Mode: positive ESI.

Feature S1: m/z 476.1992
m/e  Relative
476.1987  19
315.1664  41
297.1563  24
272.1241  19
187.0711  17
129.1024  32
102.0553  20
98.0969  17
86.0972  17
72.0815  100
C18H30N5O10+; most likely C18H29N5O10 as [M+H]+. No structure assigned. RT 3.2 min.
Fragment ions: 72.0815 C4H10N+ | 86.0972 C5H12N+ | 98.0969 C6H12N+ | 102.0553 C4H8NO2+ | 129.1024 C6H13N2O+ | 187.0711 C7H11N2O4+ | 272.1241 C11H18N3O5+ | 297.1563 C13H21N4O4+ (C5H9NO6 lost) | 476.1987 precursor

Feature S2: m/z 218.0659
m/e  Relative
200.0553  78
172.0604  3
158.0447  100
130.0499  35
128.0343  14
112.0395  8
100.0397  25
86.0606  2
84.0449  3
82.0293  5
C8H12NO6+; most likely C8H11NO6 as [M+H]+. No structure assigned. Likely class: Carboxylic acids and derivatives. RT 3.2 min.
Fragment ions: 82.0293 C4H4NO+ (C4H8O5 lost) | 100.0397 C4H6NO2+ (C4H6O4 lost) | 112.0395 C5H6NO2+ (C3H6O4 lost) | 128.0343 C5H6NO3+ (C3H6O3 lost) | 130.0499 C5H8NO3+ (C3H4O3 lost) | 158.0447 C6H8NO4+ (C2H4O2 lost) | 200.0553 C8H10NO5+ (H2O lost)

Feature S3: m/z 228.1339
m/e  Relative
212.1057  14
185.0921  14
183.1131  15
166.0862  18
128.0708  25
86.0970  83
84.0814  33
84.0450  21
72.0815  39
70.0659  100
Ion formula probably C10H18N3O3+. RT 3.2 min.
Fragment ions: 70.0659 C4H8N+ (C6H10N2O3 lost) | 72.0815 C4H10N+ (C6H8N2O3 lost) | 84.0450 C4H6NO+ (C6H12N2O2 lost) | 84.0814 C5H10N+ (C5H8N2O3 lost) | 86.0970 C5H12N+ (C5H6N2O3 lost) | 128.0708 C6H10NO2+ (C4H8N2O lost) | 166.0862 C9H12NO2+ (CH6N2O lost) | 183.1131 C9H15N2O2+ (CH3NO lost) | 185.0921 C8H13N2O3+ (C2H5N lost)

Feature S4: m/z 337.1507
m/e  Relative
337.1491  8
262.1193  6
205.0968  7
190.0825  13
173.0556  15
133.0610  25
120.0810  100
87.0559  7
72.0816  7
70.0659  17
C15H21N4O5+; most likely C15H20N4O5 as [M+H]+. No structure assigned. RT 3.3 min.
Fragment ions: 70.0659 C4H8N+ | 72.0816 C4H10N+ | 87.0559 C3H7N2O+ | 120.0810 C8H10N+ | 133.0610 C4H9N2O3+ | 173.0556 C6H9N2O4+ (C9H12N2O lost) | 190.0825 C6H12N3O4+ (C9H9NO lost) | 205.0968 C11H13N2O2+ (C4H8N2O3 lost) | 262.1193 C13H16N3O3+ (C2H5NO2 lost) | 337.1491 precursor

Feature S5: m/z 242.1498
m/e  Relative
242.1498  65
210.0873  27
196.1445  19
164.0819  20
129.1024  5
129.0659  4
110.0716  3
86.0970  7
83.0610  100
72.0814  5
The ion is C11H20N3O3+. Likely class: Carboxylic acids and derivatives. RT 3.3 min.
Ranked candidates: Gln-Leu, CC(C)CC(NC(=O)C(N)CCC(N)=O)C(=O)O as [M+H-H2O]+ (8%) | CC(C)CC1NC(=O)C(CCC(N)=O)NC1=O as [M+H]+ (6%) | Gln-Ile, CCC(C)C(NC(=O)C(N)CCC(N)=O)C(=O)O as [M+H-H2O]+ (3%) | not listed (83%)
Fragment ions: 72.0814 C4H10N+ (C7H10N2O3 lost) | 83.0610 C4H7N2+ (C7H13NO3 lost) | 86.0970 C5H12N+ (C6H8N2O3 lost) | 129.1024 C6H13N2O+ (C5H7NO2 lost) | 164.0819 C8H10N3O+ (C3H10O2 lost) | 196.1445 C10H18N3O+ (CH2O2 lost) | 242.1498 precursor

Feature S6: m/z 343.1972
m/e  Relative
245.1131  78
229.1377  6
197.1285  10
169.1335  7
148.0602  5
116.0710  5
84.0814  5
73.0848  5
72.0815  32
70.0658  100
C15H27N4O5+; most likely C15H26N4O5 as [M+H]+. No structure assigned. RT 3.3 min.
Fragment ions: 70.0658 C4H8N+ | 72.0815 C4H10N+ | 84.0814 C5H10N+ | 116.0710 C5H10NO2+ | 148.0602 C5H10NO4+ (C10H17N3O lost) | 169.1335 C9H17N2O+ (C6H10N2O4 lost) | 197.1285 C10H17N2O2+ (C5H10N2O3 lost) | 245.1131 C10H17N2O5+ (C5H10N2 lost)

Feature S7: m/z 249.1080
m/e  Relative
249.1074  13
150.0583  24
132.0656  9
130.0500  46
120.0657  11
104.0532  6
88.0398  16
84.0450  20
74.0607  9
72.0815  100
C9H17N2O6+; most likely C9H16N2O6 as [M+H]+. No structure assigned. Likely class: Carboxylic acids and derivatives. RT 3.3 min.
Ranked candidates for C9H16N2O6 [M+H]+: Thr-Glu, CC(O)C(N)C(=O)NC(CCC(=O)O)C(=O)O (8%) | gamma-glutamylthreonine, CC(O)C(NC(=O)CCC(N)C(=O)O)C(=O)O (8%) | CC(=O)NC(CNC(C(=O)O)C(C)O)C(=O)O (in silico) (4%) | CC(NCC(=O)NC(C(=O)O)C(C)O)C(=O)O (in silico) (3%) | not listed (77%)
Fragment ions: 72.0815 C4H10N+ (C5H7NO6 lost) | 74.0607 C3H8NO+ (C6H9NO5 lost) | 84.0450 C4H6NO+ (C5H11NO5 lost) | 88.0398 C3H6NO2+ (C6H11NO4 lost) | 120.0657 C4H10NO3+ (C5H7NO3 lost) | 130.0500 C5H8NO3+ (C4H9NO3 lost) | 132.0656 C5H10NO3+ (C4H7NO3 lost) | 249.1074 precursor

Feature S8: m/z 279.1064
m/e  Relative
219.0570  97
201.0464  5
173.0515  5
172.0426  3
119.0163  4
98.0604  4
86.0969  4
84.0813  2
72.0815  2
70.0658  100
No annotation. RT 3.4 min.

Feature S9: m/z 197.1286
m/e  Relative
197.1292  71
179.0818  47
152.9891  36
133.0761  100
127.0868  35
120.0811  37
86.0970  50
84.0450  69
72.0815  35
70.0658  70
The ion is C10H17N2O2+. RT 3.4 min.
Ranked candidates for C10H16N2O2 [M+H]+: Fasoracetam, O=C1CCC(C(=O)N2CCCCC2)N1 (17%) | not listed (83%)
Fragment ions: 70.0658 C4H8N+ (C6H9NO2 lost) | 72.0815 C4H10N+ (C6H7NO2 lost) | 84.0450 C4H6NO+ (C6H11NO lost) | 86.0970 C5H12N+ (C5H5NO2 lost) | 120.0811 C8H10N+ (C2H7NO2 lost) | 127.0868 C6H11N2O+ (C4H6O lost) | 133.0761 C8H9N2+ (C2H8O2 lost) | 197.1292 precursor

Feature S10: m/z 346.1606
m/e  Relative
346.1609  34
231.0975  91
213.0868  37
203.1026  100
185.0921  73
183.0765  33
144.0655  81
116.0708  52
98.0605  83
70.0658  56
C14H24N3O7+; most likely C14H23N3O7 as [M+H]+. No structure assigned. RT 3.5 min.
Ranked candidates for C14H23N3O7 [M+H]+: C=C(C)C(NC(=O)C(CO)NC(=O)CCCC(N)C(=O)O)C(=O)O (15%) | not listed (85%)
Fragment ions: 70.0658 C4H8N+ | 98.0605 C5H8NO+ | 116.0708 C5H10NO2+ | 144.0655 C6H10NO3+ | 183.0765 C8H11N2O3+ (C6H13NO4 lost) | 185.0921 C8H13N2O3+ (C6H11NO4 lost) | 203.1026 C8H15N2O4+ (C6H9NO3 lost) | 213.0868 C9H13N2O4+ (C5H11NO3 lost) | 231.0975 C9H15N2O5+ (C5H9NO2 lost) | 346.1609 precursor

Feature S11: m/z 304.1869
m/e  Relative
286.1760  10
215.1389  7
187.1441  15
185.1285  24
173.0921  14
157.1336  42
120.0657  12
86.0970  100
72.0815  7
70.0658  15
C13H26N3O5+; most likely C13H25N3O5 as [M+H]+. No structure assigned. Likely class: Polypeptides. RT 3.5 min.
Ranked candidates for C13H25N3O5 [M+H]+: Ile-Ala-Thr, CCC(C)C(N)C(=O)NC(C)C(=O)NC(C(=O)O)C(C)O (24%) | Leu-Ala-Thr, CC(C)CC(N)C(=O)NC(C)C(=O)NC(C(=O)O)C(C)O (6%) | not listed (70%)
Fragment ions: 70.0658 C4H8N+ | 72.0815 C4H10N+ | 86.0970 C5H12N+ | 120.0657 C4H10NO3+ (C9H16N2O2 lost) | 157.1336 C8H17N2O+ (C5H9NO4 lost) | 173.0921 C7H13N2O3+ (C6H13NO2 lost) | 185.1285 C9H17N2O2+ (C4H9NO3 lost) | 187.1441 C9H19N2O2+ (C4H7NO3 lost) | 215.1389 C10H19N2O3+ (C3H7NO2 lost) | 286.1760 C13H24N3O4+ (H2O lost)

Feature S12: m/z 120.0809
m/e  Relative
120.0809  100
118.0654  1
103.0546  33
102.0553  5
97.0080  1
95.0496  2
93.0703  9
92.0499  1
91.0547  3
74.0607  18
The ion is C8H10N+. Possibly formed in the source. RT 3.5 min.
Fragment ions: 91.0547 C7H7+ (CH3N lost) | 93.0703 C7H9+ (HCN lost) | 103.0546 C8H7+ (NH3 lost) | 120.0809 precursor

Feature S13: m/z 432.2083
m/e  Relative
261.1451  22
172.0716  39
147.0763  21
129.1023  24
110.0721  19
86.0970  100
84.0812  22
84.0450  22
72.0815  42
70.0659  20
C17H30N5O8+; most likely C17H29N5O8 as [M+H]+. No structure assigned. RT 3.6 min.
Fragment ions: 70.0659 C4H8N+ | 72.0815 C4H10N+ | 84.0450 C4H6NO+ | 84.0812 C5H10N+ | 86.0970 C5H12N+ | 110.0721 C5H8N3+ | 129.1023 C6H13N2O+ | 147.0763 C5H11N2O3+ | 172.0716 C6H10N3O3+ | 261.1451 C11H21N2O5+ (C6H9N3O3 lost)

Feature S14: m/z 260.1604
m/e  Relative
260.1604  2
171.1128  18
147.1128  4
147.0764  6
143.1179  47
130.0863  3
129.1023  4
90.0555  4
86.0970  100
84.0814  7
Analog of Leu-Glu (CC(C)CC(N)C(=O)NC(CCC(=O)O)C(=O)O); mass difference -0.9840, +HN -O. That gives C11H21N3O4 ([M+H]+). The link is tentative. RT 3.6 min.
Fragment ions: 84.0814 C5H10N+ (C6H12N2O4 lost) | 86.0970 C5H12N+ (C6H10N2O4 lost) | 129.1023 C6H13N2O+ (C5H9NO3 lost) | 130.0863 C6H12NO2+ (C5H10N2O2 lost) | 143.1179 C7H15N2O+ (C4H7NO3 lost) | 147.0764 C5H11N2O3+ (C6H11NO lost) | 147.1128 C6H15N2O2+ (C5H7NO2 lost) | 171.1128 C8H15N2O2+ (C3H7NO2 lost) | 260.1604 precursor

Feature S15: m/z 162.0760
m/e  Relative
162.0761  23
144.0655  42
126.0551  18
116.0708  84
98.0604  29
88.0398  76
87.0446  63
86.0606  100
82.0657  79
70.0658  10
The ion is C6H12NO4+. Likely class: Carboxylic acids and derivatives. RT 3.6 min.
Fragment ions: 70.0658 C4H8N+ (C2H4O4 lost) | 82.0657 C5H8N+ (CH4O4 lost) | 86.0606 C4H8NO+ (C2H4O3 lost) | 87.0446 C4H7O2+ (C2H5NO2 lost) | 88.0398 C3H6NO2+ (C3H6O2 lost) | 98.0604 C5H8NO+ (CH2O2 + H2O lost) | 116.0708 C5H10NO2+ (CH2O2 lost) | 126.0551 C6H8NO2+ (2 H2O lost) | 144.0655 C6H10NO3+ (H2O lost) | 162.0761 precursor

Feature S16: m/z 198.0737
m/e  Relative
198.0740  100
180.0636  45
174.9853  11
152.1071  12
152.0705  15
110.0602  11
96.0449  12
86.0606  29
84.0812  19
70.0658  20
The ion is C7H13NNaO4+. This ion alone may not settle the call. RT 3.6 min.
Fragment ions: 70.0658 C4H8N+ (C3H5NaO4 lost) | 84.0812 C5H10N+ (C2H3NaO4 lost) | 86.0606 C4H8NO+ (C3H5NaO3 lost) | 96.0449 C5H6NO+ (C2H7NaO3 lost) | 110.0602 C6H8NO+ (CH5NaO3 lost) | 180.0636 C7H11NNaO3+ (H2O lost) | 198.0740 precursor

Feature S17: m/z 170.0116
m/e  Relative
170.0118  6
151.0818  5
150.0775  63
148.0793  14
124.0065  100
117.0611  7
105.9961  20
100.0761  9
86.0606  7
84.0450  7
C3H8NO5S+; most likely C3H7NO5S as [M+H]+. No structure assigned. RT 3.7 min.
Ranked candidates for C3H7NO5S [M+H]+: cysteic acid, NC(CS(=O)(=O)O)C(=O)O (35%) | not listed (65%)
Fragment ions: 105.9961 C2H4NO2S+ (CH2O2 + H2O lost) | 124.0065 C2H6NO3S+ (CH2O2 lost) | 170.0118 precursor

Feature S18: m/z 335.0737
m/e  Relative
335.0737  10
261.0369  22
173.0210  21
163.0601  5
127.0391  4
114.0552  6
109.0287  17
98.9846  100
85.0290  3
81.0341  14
C9H20O11P+; most likely C9H19O11P as [M+H]+. No structure assigned. Likely class: Glycerophospholipids. RT 3.8 min.
Ranked candidates for C9H19O11P [M+H]+: Glycerylphosphoinositol, O=P(O)(OCC(O)CO)OC1C(O)C(O)C(O)C(O)C1O (22%) | O=P(O)(OCC(O)CO)OC1OC(CO)C(O)C(O)C1O (4%) | O=P(O)(OC(CO)CO)OC1C(O)C(O)C(O)C(O)C1O (in silico) (3%) | not listed (71%)
Fragment ions: 81.0341 C5H5O+ | 98.9846 H4O4P+ | 109.0287 C6H5O2+ | 163.0601 C6H11O5+ (C3H9O6P lost) | 173.0210 C3H10O6P+ (C6H10O5 lost) | 261.0369 C6H14O9P+ (C3H6O2 lost) | 335.0737 precursor

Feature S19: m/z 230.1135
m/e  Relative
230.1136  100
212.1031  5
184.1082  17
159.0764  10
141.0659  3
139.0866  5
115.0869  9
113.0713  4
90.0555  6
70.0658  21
The ion is C9H16N3O4+. Likely class: Carboxylic acids and derivatives. RT 3.8 min.
Fragment ions: 70.0658 C4H8N+ (C5H8N2O4 lost) | 90.0555 C3H8NO2+ (C6H8N2O2 lost) | 113.0713 C5H9N2O+ (C4H7NO3 lost) | 115.0869 C5H11N2O+ (C4H5NO3 lost) | 139.0866 C7H11N2O+ (C2H5NO3 lost) | 141.0659 C6H9N2O2+ (C3H7NO2 lost) | 159.0764 C6H11N2O3+ (C3H5NO lost) | 184.1082 C8H14N3O2+ (CH2O2 lost) | 212.1031 C9H14N3O3+ (H2O lost) | 230.1136 precursor

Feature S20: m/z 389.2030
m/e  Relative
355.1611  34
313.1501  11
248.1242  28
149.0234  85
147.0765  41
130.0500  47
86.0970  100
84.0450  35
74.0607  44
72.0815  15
C16H29N4O7+; most likely C16H28N4O7 as [M+H]+. No structure assigned. RT 3.9 min.
Fragment ions: 72.0815 C4H10N+ | 74.0607 C3H8NO+ | 84.0450 C4H6NO+ | 86.0970 C5H12N+ | 130.0500 C5H8NO3+ | 147.0765 C5H11N2O3+ | 149.0234 C8H5O3+ | 248.1242 C9H18N3O5+ (C7H11NO2 lost) | 313.1501 C13H21N4O5+ (C3H8O2 lost) | 355.1611 C15H23N4O6+ (CH6O lost)

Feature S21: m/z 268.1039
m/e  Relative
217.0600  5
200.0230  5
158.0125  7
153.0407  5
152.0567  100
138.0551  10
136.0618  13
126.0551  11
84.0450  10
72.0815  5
C10H14N5O4+; most likely C10H13N5O4 as [M+H]+. No structure assigned. Likely class: Purine nucleosides. RT 3.9 min.
Ranked candidates for C10H13N5O4 [M+H]+: 2'-Deoxyguanosine, N=c1nc(O)c2ncn(C3CC(O)C(CO)O3)c2[nH]1 (19%) | O=c1[nH]c(NC2CC(O)C(CO)O2)nc2nc[nH]c12 (4%) | not listed (77%)
Fragment ions: 72.0815 C4H10N+ (C6H4N4O4 lost) | 84.0450 C4H6NO+ (C6H8N4O3 lost) | 126.0551 C6H8NO2+ (C4H6N4O2 lost) | 136.0618 C5H6N5+ (C5H8O4 lost) | 138.0551 C7H8NO2+ (C3H6N4O2 lost) | 152.0567 C5H6N5O+ (C5H8O3 lost) | 153.0407 C5H5N4O2+ (C5H9NO2 lost)

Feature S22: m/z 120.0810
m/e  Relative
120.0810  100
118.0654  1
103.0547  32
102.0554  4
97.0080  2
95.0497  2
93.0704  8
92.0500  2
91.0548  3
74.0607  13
The ion is C8H10N+. Possibly formed in the source. RT 4.0 min.
Fragment ions: 91.0548 C7H7+ (CH3N lost) | 92.0500 C6H6N+ (C2H4 lost) | 93.0704 C7H9+ (HCN lost) | 103.0547 C8H7+ (NH3 lost) | 120.0810 precursor

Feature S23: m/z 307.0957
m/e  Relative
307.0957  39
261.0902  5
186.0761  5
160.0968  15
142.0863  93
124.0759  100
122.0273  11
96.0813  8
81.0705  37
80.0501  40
C11H19N2O6S+; most likely C11H18N2O6S as [M+H]+. No structure assigned. Likely class: Carboxylic acids and derivatives. RT 4.0 min.
Fragment ions: 80.0501 C5H6N+ | 81.0705 C6H9+ | 96.0813 C6H10N+ | 122.0273 C3H8NO2S+ (C8H11NO4 lost) | 124.0759 C7H10NO+ (C4H9NO5S lost) | 142.0863 C7H12NO2+ (C4H7NO4S lost) | 160.0968 C7H14NO3+ (C4H5NO3S lost) | 186.0761 C8H12NO4+ (C3H7NO2S lost) | 261.0902 C10H17N2O4S+ (CH2O2 lost) | 307.0957 precursor

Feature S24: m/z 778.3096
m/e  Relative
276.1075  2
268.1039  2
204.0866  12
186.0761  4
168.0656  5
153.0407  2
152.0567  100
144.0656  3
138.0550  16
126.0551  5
No confident match or formula. RT 4.0 min.

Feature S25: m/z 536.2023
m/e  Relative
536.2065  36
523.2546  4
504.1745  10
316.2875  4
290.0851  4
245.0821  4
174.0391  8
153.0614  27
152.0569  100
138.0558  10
No annotation. RT 4.1 min.

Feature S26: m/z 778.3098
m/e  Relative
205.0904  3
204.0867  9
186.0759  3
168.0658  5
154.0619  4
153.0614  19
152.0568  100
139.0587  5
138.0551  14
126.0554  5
No annotation. RT 4.1 min.

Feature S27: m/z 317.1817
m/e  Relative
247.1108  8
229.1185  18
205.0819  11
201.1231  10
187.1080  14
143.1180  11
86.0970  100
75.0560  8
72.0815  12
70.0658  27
C13H25N4O5+; most likely C13H24N4O5 as [M+H]+. No structure assigned. Likely class: Carboxylic acids and derivatives. RT 4.1 min.
Fragment ions: 70.0658 C4H8N+ | 72.0815 C4H10N+ | 75.0560 C2H7N2O+ | 86.0970 C5H12N+ | 143.1180 C7H15N2O+ (C6H10N2O4 lost) | 187.1080 C8H15N2O3+ (C5H10N2O2 lost) | 201.1231 C9H17N2O3+ (C4H8N2O2 lost) | 205.0819 C7H13N2O5+ (C6H12N2 lost) | 229.1185 C10H17N2O4+ (C3H8N2O lost)

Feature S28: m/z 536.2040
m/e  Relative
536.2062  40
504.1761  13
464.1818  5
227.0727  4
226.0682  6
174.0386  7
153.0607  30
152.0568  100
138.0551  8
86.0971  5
Unknown. RT 4.1 min.

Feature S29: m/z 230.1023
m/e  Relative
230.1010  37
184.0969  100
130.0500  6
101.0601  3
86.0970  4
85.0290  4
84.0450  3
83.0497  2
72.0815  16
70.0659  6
C10H16NO5+; most likely C10H15NO5 as [M+H]+. No structure assigned. RT 4.1 min.
Ranked candidates for C10H15NO5 [M+H]+: CC(C)C(C(=O)O)N1C(=O)CCC1C(=O)O (in silico) (16%) | CC(C)C(C(=O)O)N1CC(C(=O)O)CC1=O (5%) | not listed (79%)
Fragment ions: 70.0659 C4H8N+ (C6H8O5 lost) | 72.0815 C4H10N+ (C6H6O5 lost) | 86.0970 C5H12N+ (C5H4O5 lost) | 130.0500 C5H8NO3+ (C5H8O2 lost) | 184.0969 C9H14NO3+ (CH2O2 lost) | 230.1010 precursor

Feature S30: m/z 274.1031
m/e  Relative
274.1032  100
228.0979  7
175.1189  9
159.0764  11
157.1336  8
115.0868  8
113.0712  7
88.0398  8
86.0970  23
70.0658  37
Ion formula probably C10H16N3O6+. RT 4.2 min.
Fragment ions: 70.0658 C4H8N+ | 86.0970 C5H12N+ (C5H4N2O6 lost) | 88.0398 C3H6NO2+ (C7H10N2O4 lost) | 113.0712 C5H9N2O+ (C5H7NO5 lost) | 115.0868 C5H11N2O+ (C5H5NO5 lost) | 159.0764 C6H11N2O3+ (C4H5NO3 lost) | 228.0979 C9H14N3O4+ (CH2O2 lost) | 274.1032 precursor

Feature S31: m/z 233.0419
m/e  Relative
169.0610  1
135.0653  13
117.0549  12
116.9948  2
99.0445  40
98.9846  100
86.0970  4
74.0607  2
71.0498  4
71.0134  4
C5H14O8P+; most likely C5H13O8P as [M+H]+. No structure assigned. Likely class: Organic phosphoric acids and derivatives. RT 4.2 min.
Ranked candidates for C5H13O8P [M+H]+: Xylitol 5-phosphate, O=P(O)(O)OCC(O)C(O)C(O)CO (44%) | not listed (56%)
Fragment ions: 71.0134 C3H3O2+ (C2H11O6P lost) | 71.0498 C4H7O+ (CH7O7P lost) | 98.9846 H4O4P+ (C5H10O4 lost) | 99.0445 C5H7O2+ (H7O6P lost) | 117.0549 C5H9O3+ (H5O5P lost) | 135.0653 C5H11O4+ (H3PO4 lost)

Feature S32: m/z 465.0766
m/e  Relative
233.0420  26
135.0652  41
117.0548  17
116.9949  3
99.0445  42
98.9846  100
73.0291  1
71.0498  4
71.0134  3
The ion is C10H27O16P2+. Likely class: Organic phosphoric acids and derivatives. RT 4.3 min.
Ranked candidates for C5H13O8P [2M+H]+: Xylitol 5-phosphate, O=P(O)(O)OCC(O)C(O)C(O)CO (30%) | not listed (70%)
Fragment ions: 98.9846 H4O4P+ | 99.0445 C5H7O2+ | 117.0548 C5H9O3+ | 135.0652 C5H11O4+ | 233.0420 C5H14O8P+

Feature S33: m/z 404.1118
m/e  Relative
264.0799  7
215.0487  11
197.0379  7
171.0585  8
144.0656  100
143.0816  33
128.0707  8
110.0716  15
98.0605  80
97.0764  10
C15H22N3O8S+; most likely C15H21N3O8S as [M+H]+. No structure assigned. RT 4.3 min.
Ranked candidates for C15H21N3O8S [M+H]+: COC1(NC(=O)CCCC(N)C(=O)O)C(=O)N2C(C(=O)O)=C(CO)CSC21 (44%) | not listed (56%)
Fragment ions: 97.0764 C5H9N2+ | 98.0605 C5H8NO+ | 110.0716 C5H8N3+ | 128.0707 C6H10NO2+ | 143.0816 C6H11N2O2+ | 144.0656 C6H10NO3+ | 171.0585 C7H11N2OS+ | 197.0379 C8H9N2O2S+ | 215.0487 C8H11N2O3S+ (C7H11NO5 lost) | 264.0799 C12H14N3O2S+ (C3H8O6 lost)

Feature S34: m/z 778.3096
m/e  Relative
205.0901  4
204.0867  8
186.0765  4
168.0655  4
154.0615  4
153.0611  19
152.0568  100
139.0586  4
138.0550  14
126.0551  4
Unknown. RT 4.3 min.

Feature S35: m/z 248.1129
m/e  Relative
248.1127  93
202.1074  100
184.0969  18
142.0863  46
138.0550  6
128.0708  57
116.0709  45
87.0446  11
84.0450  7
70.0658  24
C10H18NO6+; most likely C10H17NO6 as [M+H]+. No structure assigned. Likely class: Carboxylic acids and derivatives. RT 4.5 min.
Fragment ions: 70.0658 C4H8N+ (C6H10O6 lost) | 84.0450 C4H6NO+ (C6H12O5 lost) | 87.0446 C4H7O2+ (C6H11NO4 lost) | 116.0709 C5H10NO2+ (C5H8O4 lost) | 128.0708 C6H10NO2+ (C4H8O4 lost) | 138.0550 C7H8NO2+ (C3H10O4 lost) | 142.0863 C7H12NO2+ (C3H6O4 lost) | 184.0969 C9H14NO3+ (CH2O2 + H2O lost) | 202.1074 C9H16NO4+ (CH2O2 lost) | 248.1127 precursor

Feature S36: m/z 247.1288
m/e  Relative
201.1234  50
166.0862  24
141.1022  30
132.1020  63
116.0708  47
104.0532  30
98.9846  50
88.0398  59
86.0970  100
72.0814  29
Level 3: C10H18N2O5 | [M+H]+ | aspartylleucine or isomer | CC(C)CC(NC(=O)C(N)CC(=O)O)C(=O)O. Compound class: Carboxylic acids and derivatives. RT 4.5 min.
Fragment ions: 72.0814 C4H10N+ (C6H9NO5 lost) | 86.0970 C5H12N+ (C5H7NO5 lost) | 88.0398 C3H6NO2+ (C7H13NO3 lost) | 116.0708 C5H10NO2+ (C5H9NO3 lost) | 132.1020 C6H14NO2+ (C4H5NO3 lost) | 141.1022 C7H13N2O+ (C3H6O4 lost) | 166.0862 C9H12NO2+ (CH7NO3 lost) | 201.1234 C9H17N2O3+ (CH2O2 lost)

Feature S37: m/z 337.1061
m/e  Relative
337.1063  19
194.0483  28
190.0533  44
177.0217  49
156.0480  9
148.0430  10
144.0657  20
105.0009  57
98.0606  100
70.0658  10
C12H21N2O7S+; most likely C12H20N2O7S as [M+H]+. No structure assigned. RT 4.5 min.
Ranked candidates for C12H20N2O7S [M+H]+: NC(CCCC(=O)NC(CSCCC(=O)O)C(=O)O)C(=O)O (in silico) (19%) | not listed (81%)
Fragment ions: 70.0658 C4H8N+ | 98.0606 C5H8NO+ | 105.0009 C3H5O2S+ | 144.0657 C6H10NO3+ (C6H11NO4S lost) | 148.0430 C5H10NO2S+ (C7H11NO5 lost) | 156.0480 C7H10NOS+ (C5H11NO6 lost) | 177.0217 C6H9O4S+ (C6H12N2O3 lost) | 190.0533 C7H12NO3S+ (C5H9NO4 lost) | 194.0483 C6H12NO4S+ (C6H9NO3 lost) | 337.1063 precursor

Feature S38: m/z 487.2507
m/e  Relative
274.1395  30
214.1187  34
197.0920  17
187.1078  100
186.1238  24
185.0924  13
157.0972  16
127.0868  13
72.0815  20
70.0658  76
C20H35N6O8+; most likely C20H34N6O8 as [M+H]+. No structure assigned. Likely class: Polypeptides. RT 4.5 min.
Fragment ions: 70.0658 C4H8N+ | 72.0815 C4H10N+ | 127.0868 C6H11N2O+ | 157.0972 C7H13N2O2+ | 185.0924 C8H13N2O3+ | 186.1238 C8H16N3O2+ | 187.1078 C8H15N2O3+ | 197.0920 C9H13N2O3+ | 214.1187 C9H16N3O3+ | 274.1395 C11H20N3O5+

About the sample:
Sample origin: Streptomyces clavuligerus
Mass spectrometer: Q Exactive
Study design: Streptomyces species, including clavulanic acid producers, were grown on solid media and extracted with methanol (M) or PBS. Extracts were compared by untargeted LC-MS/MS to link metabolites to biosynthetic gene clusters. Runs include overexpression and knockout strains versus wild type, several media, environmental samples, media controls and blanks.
This injection: genotype: nocE overexpression; extract: methanol
Project: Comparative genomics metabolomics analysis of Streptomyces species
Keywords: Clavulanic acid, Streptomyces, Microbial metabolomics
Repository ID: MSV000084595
